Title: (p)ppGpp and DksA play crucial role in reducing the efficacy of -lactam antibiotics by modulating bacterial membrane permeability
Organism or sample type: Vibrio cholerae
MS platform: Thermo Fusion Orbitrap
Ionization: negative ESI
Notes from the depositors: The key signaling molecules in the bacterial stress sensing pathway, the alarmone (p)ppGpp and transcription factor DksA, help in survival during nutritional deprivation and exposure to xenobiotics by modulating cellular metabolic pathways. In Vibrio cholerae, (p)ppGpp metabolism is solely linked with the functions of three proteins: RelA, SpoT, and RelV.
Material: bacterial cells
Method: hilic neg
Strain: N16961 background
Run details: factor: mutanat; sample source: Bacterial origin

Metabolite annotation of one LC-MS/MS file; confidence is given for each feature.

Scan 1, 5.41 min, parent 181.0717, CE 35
59.013/100 C2H3O2- (loss of C4H10O4)
70.894/7
71.014/80 C3H3O2- (loss of C3H10O4)
73.029/24 C3H5O2- (loss of C3H8O4)
88.912/9
89.024/23 C3H5O3- (loss of C3H8O3)
101.024/36 C4H5O3- (loss of C2H8O3)
104.871/9
121.914/9
125.827/9
181.071/30 C6H13O6- (precursor)
Call: C6H14O6, [M-H]-: Mannitol or an isomer (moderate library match). C(O)C(O)C(O)C(O)C(O)CO

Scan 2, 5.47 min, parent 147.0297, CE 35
57.034/57 C3H5O- (loss of C2H2O4)
61.988/4
85.029/69 C4H5O2- (loss of CH2O3)
101.024/40 C4H5O3- (loss of CH2O2)
103.040/35 C4H7O3- (loss of CO2)
129.019/100 C5H5O4- (loss of H2O)
147.029/12 C5H7O5- (precursor)
Call: 2-Hydroxyglutaric acid, C5H8O5, [M-H]-, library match (level 2). SMILES OC(=O)C(O)CCC(=O)O The spectrum does not separate it from 3-Hydroxyglutaric acid (O=C(O)CC(O)CC(=O)O).

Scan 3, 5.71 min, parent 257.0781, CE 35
57.085/5
57.889/4
59.013/26 C2H3O2- (loss of C8H10N2O4)
64.998/5
82.029/18 C4H4NO- (loss of C6H9NO5)
84.045/10 C4H6NO- (loss of C6H7NO5)
108.901/23
113.071/8 C5H9N2O- (loss of C5H4O5)
127.051/9 C5H7N2O2- (loss of C5H6O4)
128.035/100 C5H6NO3- (loss of C5H7NO3)
169.098/21 C8H13N2O2- (loss of C2O4)
195.077/10 C9H11N2O3- (loss of CH2O3)
213.088/9 C9H13N2O4- (loss of CO2)
239.067/26 C10H11N2O5- (loss of H2O)
244.856/5
257.078/8 C10H13N2O6- (precursor)
Call: Composition C10H13N2O6-; not identified further. Class: Carboxylic acids and derivatives.

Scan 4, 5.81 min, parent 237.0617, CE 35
59.013/50 C2H3O2- (loss of C6H10O6)
64.036/11
87.008/100 C3H3O3- (loss of C5H10O5)
87.096/10
91.899/9
129.019/13 C5H5O4- (loss of C3H8O4)
Call: Composition C8H13O8-; not identified further.
Possible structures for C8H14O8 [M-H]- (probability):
- 3-Deoxy-manno-oct-2-ulosonic acid, O=C(O)C1(O)CC(O)C(O)C(C(O)CO)O1: 0.31
- O=C(O)C(=O)CC(O)C(O)C(O)C(O)CO: 0.25
- something else: 0.44

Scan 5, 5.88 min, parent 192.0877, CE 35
59.999/6
82.066/100 C5H8N- (loss of C2H6O5)
87.906/7
88.040/17 C3H6NO2- (loss of C4H8O3)
98.061/12 C5H8NO- (loss of C2H6O4)
144.066/13 C6H10NO3- (loss of CH4O2)
174.077/20 C7H12NO4- (loss of H2O)
192.087/35 C7H14NO5- (precursor)
Call: Composition C7H14NO5-; not identified further.

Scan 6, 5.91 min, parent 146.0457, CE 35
102.056/100 C4H8NO2- (loss of CO2)
128.035/37 C5H6NO3- (loss of H2O)
146.045/15 C5H8NO4- (precursor)
Call: C5H9NO4, seen as [M-H]-; assigned to glutamic acid, NC(CCC(=O)O)C(=O)O.
Possible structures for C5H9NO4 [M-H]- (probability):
- glutamic acid, NC(CCC(=O)O)C(=O)O: 0.96
- something else: 0.04

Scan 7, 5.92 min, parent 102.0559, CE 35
57.034/32 C3H5O- (loss of CH3NO)
59.014/98 C2H3O2- (loss of C2H5N)
74.096/20
76.879/19
102.056/100 C4H8NO2- (precursor)
Call: Composition C4H8NO2-; not identified further. Possibly formed in the source.

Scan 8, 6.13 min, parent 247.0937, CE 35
74.024/71 C2H4NO2- (loss of C7H11NO4)
78.959/20
84.045/20 C4H6NO- (loss of C5H9NO5)
85.040/20 C3H5N2O- (loss of C6H10O5)
102.056/52 C4H8NO2- (loss of C5H7NO4)
106.941/11
115.087/13 C5H11N2O- (loss of C4H4O5)
118.050/58 C4H8NO3- (loss of C5H7NO3)
128.035/100 C5H6NO3- (loss of C4H9NO3)
141.066/81 C6H9N2O2- (loss of C3H6O4)
146.045/39 C5H8NO4- (loss of C4H7NO2)
158.070/13
175.076/20
176.084/14
185.056/81 C7H9N2O4- (loss of C2H6O2)
214.894/12
215.212/12
247.093/18 C9H15N2O6- (precursor)
Call: Ion C9H15N2O6-, likely [M-H]- of C9H16N2O6; structure open.
Possible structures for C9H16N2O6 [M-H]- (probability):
- Thr-Glu, CC(O)C(N)C(=O)NC(CCC(=O)O)C(=O)O: 0.18
- Glu-Thr, CC(O)C(NC(=O)C(N)CCC(=O)O)C(=O)O: 0.12
- something else: 0.70

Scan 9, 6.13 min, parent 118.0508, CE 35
59.013/63 C2H3O2- (loss of C2H5NO)
74.024/100 C2H4NO2- (loss of C2H4O)
92.941/4
118.050/10 C4H8NO3- (precursor)
Call: Ion C4H8NO3-, likely [M-H]- of C4H9NO3; structure open.
Possible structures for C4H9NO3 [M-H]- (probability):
- N-hydroxy-N-(1-hydroxyethyl)acetamide, CC(=O)N(O)C(C)O: 0.06
- N,3-dihydroxybutanamide, CC(O)CC(=O)NO: 0.05
- 3-nitro-2-butanol, CC(O)C(C)[N+](=O)[O-]: 0.03
- something else: 0.86

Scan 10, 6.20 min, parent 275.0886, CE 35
74.942/6
78.959/9
84.045/9 C4H6NO- (loss of C6H9NO6)
96.969/8
102.056/38 C4H8NO2- (loss of C6H7NO5)
127.051/15 C5H7N2O2- (loss of C5H8O5)
128.035/100 C5H6NO3- (loss of C5H9NO4)
146.045/48 C5H8NO4- (loss of C5H7NO3)
169.098/9 C8H13N2O2- (loss of C2H2O5)
244.920/6
275.087/11 C10H15N2O7- (precursor)
Call: Composition C10H15N2O7-; not identified further.

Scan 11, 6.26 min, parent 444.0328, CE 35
78.959/78 O3P-
96.969/33 H2O4P-
134.046/17 C5H4N5-
149.991/5
149.999/6
150.006/8
150.013/6
157.120/7
159.116/7
169.066/6
201.807/6
259.023/5 C7H8N4O5P- (loss of C3H8NO6P)
307.147/6
319.334/6
320.863/7
346.055/100 C10H13N5O7P- (loss of H3PO4)
352.805/6
384.007/6
Call: Ion formula probably C10H16N5O11P2-.

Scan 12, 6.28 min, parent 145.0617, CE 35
54.970/14
59.013/100 C2H3O2- (loss of C3H6N2O)
74.024/33 C2H4NO2- (loss of C3H5NO)
84.045/32 C4H6NO- (loss of CH3NO2)
101.071/13 C4H9N2O- (loss of CO2)
109.040/18 C5H5N2O- (loss of 2 H2O)
127.051/76 C5H7N2O2- (loss of H2O)
128.035/29 C5H6NO3- (loss of NH3)
145.061/36 C5H9N2O3- (precursor)
Call: Ion C5H9N2O3-, likely [M-H]- of C5H10N2O3; structure open.
Possible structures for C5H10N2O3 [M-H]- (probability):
- Glutamine, NC(=O)CCC(N)C(=O)O: 0.32
- 4,4-diamino-5-oxopentanoic acid, NC(N)(C=O)CCC(=O)O: 0.03
- something else: 0.65

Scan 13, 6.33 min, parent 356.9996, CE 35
78.959/100 O3P-
96.969/36 H2O4P-
138.980/11 C2H4O5P-
241.011/16
259.022/90 C6H12O9P- (loss of H3PO4)
Call: Composition C6H15O13P2-; not identified further.

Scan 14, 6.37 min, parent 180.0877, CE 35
59.014/100 C2H3O2- (loss of C4H11NO3)
Call: Ion C6H14NO5-, likely [M-H]- of C6H15NO5; structure open.
Possible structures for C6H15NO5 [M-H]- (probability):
- Glucamine, NCC(O)C(O)C(O)C(O)CO: 0.22
- something else: 0.78

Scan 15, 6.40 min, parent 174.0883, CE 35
78.959/16
114.067/3
131.082/100 C5H11N2O2- (loss of HNCO)
Call: Ion C6H12N3O3-, likely [M-H]- of C6H13N3O3; structure open.
Possible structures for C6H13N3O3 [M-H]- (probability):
- Citrulline, NC(=O)NCCCC(N)C(=O)O: 0.29
- something else: 0.71

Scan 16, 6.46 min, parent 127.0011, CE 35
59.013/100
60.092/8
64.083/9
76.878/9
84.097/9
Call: Unknown.

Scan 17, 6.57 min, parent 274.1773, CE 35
59.014/100 C2H3O2-
214.156/3
Call: Composition C12H24N3O4-; not identified further.

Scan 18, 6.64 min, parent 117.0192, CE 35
59.013/63 C2H3O2- (loss of C2H2O2)
73.029/100 C3H5O2- (loss of CO2)
98.037/18
99.925/53
Call: Composition C4H5O4-; not identified further.

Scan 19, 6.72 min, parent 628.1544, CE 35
58.890/4
78.959/75 O3P-
96.969/31 H2O4P-
114.144/4
131.971/3
134.047/11 C5H4N5-
158.925/13
176.935/7
211.001/4 C5H8O7P-
222.955/4 C5H5O6P2-
248.022/4
272.956/6 C5H7O9P2-
346.055/100
408.010/7
432.478/4
484.767/4
612.381/4
614.495/4
614.558/4
628.154/32 C19H32N7O13P2- (precursor)
Call: Ion C19H32N7O13P2-, likely [M-H]- of C19H33N7O13P2; structure open. Class: Purine nucleotides.

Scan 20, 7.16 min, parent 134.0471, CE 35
79.895/9
87.035/9
90.871/12
92.025/14 C4H2N3- (loss of CH2N2)
107.036/58 C4H3N4- (loss of HCN)
111.852/8
134.047/100 C5H4N5- (precursor)
Call: Composition C5H4N5-; not identified further.

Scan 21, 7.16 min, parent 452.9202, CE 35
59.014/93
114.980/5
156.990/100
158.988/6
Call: Not annotated.

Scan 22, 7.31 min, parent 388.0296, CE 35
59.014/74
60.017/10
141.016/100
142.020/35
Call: Unassigned.

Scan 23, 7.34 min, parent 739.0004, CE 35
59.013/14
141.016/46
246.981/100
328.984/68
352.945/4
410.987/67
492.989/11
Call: No confident match or formula.

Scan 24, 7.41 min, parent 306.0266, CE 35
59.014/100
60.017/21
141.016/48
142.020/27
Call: Unassigned.

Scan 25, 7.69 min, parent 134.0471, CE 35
76.000/16
107.036/36 C4H3N4- (loss of HCN)
122.863/16
134.047/100 C5H4N5- (precursor)
Call: Composition C5H4N5-; not identified further.
